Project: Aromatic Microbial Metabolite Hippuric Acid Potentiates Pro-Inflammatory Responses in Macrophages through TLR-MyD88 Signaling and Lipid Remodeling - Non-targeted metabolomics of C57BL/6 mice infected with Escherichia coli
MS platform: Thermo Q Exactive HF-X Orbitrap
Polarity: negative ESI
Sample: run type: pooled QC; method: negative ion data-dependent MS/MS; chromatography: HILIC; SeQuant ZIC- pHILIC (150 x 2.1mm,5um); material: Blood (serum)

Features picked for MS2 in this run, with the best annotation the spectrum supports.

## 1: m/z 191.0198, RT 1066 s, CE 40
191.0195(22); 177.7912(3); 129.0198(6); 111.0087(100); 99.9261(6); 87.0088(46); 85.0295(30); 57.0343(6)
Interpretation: [M-H]- of Citric acid (C6H8O7); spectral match. O=C(O)CC(O)(CC(=O)O)C(=O)O. Belongs to Organic acids and derivatives / Carboxylic acids and derivatives.
Peaks: 191.0195: precursor; 129.0198: C5H5O4- (CH2O3 lost); 111.0087: C5H3O3- (CH4O4 lost); 87.0088: C3H3O3-; 85.0295: C4H5O2-; 57.0343: C3H5O-

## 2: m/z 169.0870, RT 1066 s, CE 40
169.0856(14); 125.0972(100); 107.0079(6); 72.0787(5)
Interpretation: C9H13O3-; most likely C9H14O3 as [M-H]-. No structure assigned.
Peaks: 169.0856: precursor; 125.0972: C8H13O- (CO2 lost)

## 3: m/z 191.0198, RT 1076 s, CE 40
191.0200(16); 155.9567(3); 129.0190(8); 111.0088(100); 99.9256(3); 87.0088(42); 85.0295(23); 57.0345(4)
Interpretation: [M-H]- of Citric acid (C6H8O7); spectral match. OC(=O)CC(O)(CC(=O)O)C(=O)O Isomers are not excluded. Compound class: Organic acids and derivatives / Carboxylic acids and derivatives.
Peaks: 191.0200: precursor; 129.0190: C5H5O4- (CH2O3 lost); 111.0088: C5H3O3- (CH4O4 lost); 87.0088: C3H3O3-; 85.0295: C4H5O2-; 57.0345: C3H5O-

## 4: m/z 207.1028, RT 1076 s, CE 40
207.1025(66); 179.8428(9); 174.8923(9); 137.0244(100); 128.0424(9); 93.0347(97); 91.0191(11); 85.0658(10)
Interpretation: C12H15O3-; most likely C12H16O3 as [M-H]-. No structure assigned. Class: Benzene and substituted derivatives.
Chance of each structure for C12H16O3 [M-H]-: Isoamyl salicylate, CC(C)CCOC(=O)c1ccccc1O, p=46%; Amyl salicylate, CCCCCOC(=O)c1ccccc1O, p=21%; 2-methylbutyl 2-hydroxybenzoate, CCC(C)COC(=O)c1ccccc1O, p=4%; not listed, p=29%
Peaks: 207.1025: precursor; 137.0244: C7H5O3- (C5H10 lost); 93.0347: C6H5O-; 85.0658: C5H9O-

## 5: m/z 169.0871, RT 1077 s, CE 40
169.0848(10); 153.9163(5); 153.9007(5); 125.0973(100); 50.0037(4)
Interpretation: C9H13O3-; most likely C9H14O3 as [M-H]-. No structure assigned.
Peaks: 125.0973: C8H13O- (CO2 lost)

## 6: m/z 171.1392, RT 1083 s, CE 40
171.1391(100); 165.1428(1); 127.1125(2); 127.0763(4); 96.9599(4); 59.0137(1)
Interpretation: C10H19O2-; most likely C10H20O2 as [M-H]-. No structure assigned.
Peaks: 171.1391: precursor; 127.1125: C8H15O- (C2H4O lost); 127.0763: C7H11O2- (C3H8 lost); 59.0137: C2H3O2-

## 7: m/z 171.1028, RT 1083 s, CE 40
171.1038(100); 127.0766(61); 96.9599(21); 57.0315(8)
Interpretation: Composition C9H15O3-; not identified further.
Peaks: 171.1038: precursor; 127.0766: C7H11O2- (C2H4O lost)

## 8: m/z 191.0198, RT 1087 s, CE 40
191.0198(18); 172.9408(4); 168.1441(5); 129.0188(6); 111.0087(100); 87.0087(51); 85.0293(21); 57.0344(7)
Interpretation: Putatively Citric acid (C6H8O7, [M-H]-): C(=O)(O)CC(O)(CC(=O)O)C(=O)O No standard was run, so an isomer is possible. Class: Organic acids and derivatives / Carboxylic acids and derivatives.
Peaks: 191.0198: precursor; 129.0188: C5H5O4- (CH2O3 lost); 111.0087: C5H3O3- (CH4O4 lost); 87.0087: C3H3O3-; 85.0293: C4H5O2-; 57.0344: C3H5O-

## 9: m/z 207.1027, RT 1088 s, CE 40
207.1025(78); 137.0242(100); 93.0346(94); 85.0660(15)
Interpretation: C12H15O3-; most likely C12H16O3 as [M-H]-. No structure assigned. Class: Benzene and substituted derivatives.
Chance of each structure for C12H16O3 [M-H]-: Isoamyl salicylate, CC(C)CCOC(=O)c1ccccc1O, p=46%; Amyl salicylate, CCCCCOC(=O)c1ccccc1O, p=21%; 2-methylbutyl 2-hydroxybenzoate, CCC(C)COC(=O)c1ccccc1O, p=4%; not listed, p=29%
Peaks: 207.1025: precursor; 137.0242: C7H5O3- (C5H10 lost); 93.0346: C6H5O-; 85.0660: C5H9O-

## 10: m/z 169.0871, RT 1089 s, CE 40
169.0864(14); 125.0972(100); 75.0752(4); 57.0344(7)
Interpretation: C9H13O3-; most likely C9H14O3 as [M-H]-. No structure assigned.
Peaks: 169.0864: precursor; 125.0972: C8H13O- (CO2 lost); 57.0344: C3H5O-

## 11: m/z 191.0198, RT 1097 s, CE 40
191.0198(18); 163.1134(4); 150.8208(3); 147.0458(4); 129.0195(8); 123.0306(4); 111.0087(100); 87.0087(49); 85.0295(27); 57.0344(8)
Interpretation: [M-H]- of Citric acid (C6H8O7); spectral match. O=C(O)CC(O)(CC(=O)O)C(=O)O. Belongs to Organic acids and derivatives > Carboxylic acids and derivatives.
Peaks: 191.0198: precursor; 129.0195: C5H5O4- (CH2O3 lost); 111.0087: C5H3O3- (CH4O4 lost); 87.0087: C3H3O3-; 85.0295: C4H5O2-; 57.0344: C3H5O-

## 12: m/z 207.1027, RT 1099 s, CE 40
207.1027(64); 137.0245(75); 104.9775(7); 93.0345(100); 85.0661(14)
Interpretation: C12H15O3-; most likely C12H16O3 as [M-H]-. No structure assigned. Class: Benzene and substituted derivatives.
Chance of each structure for C12H16O3 [M-H]-: Isoamyl salicylate, CC(C)CCOC(=O)c1ccccc1O, p=46%; Amyl salicylate, CCCCCOC(=O)c1ccccc1O, p=21%; 2-methylbutyl 2-hydroxybenzoate, CCC(C)COC(=O)c1ccccc1O, p=4%; not listed, p=29%
Peaks: 207.1027: precursor; 137.0245: C7H5O3- (C5H10 lost); 93.0345: C6H5O-; 85.0661: C5H9O-
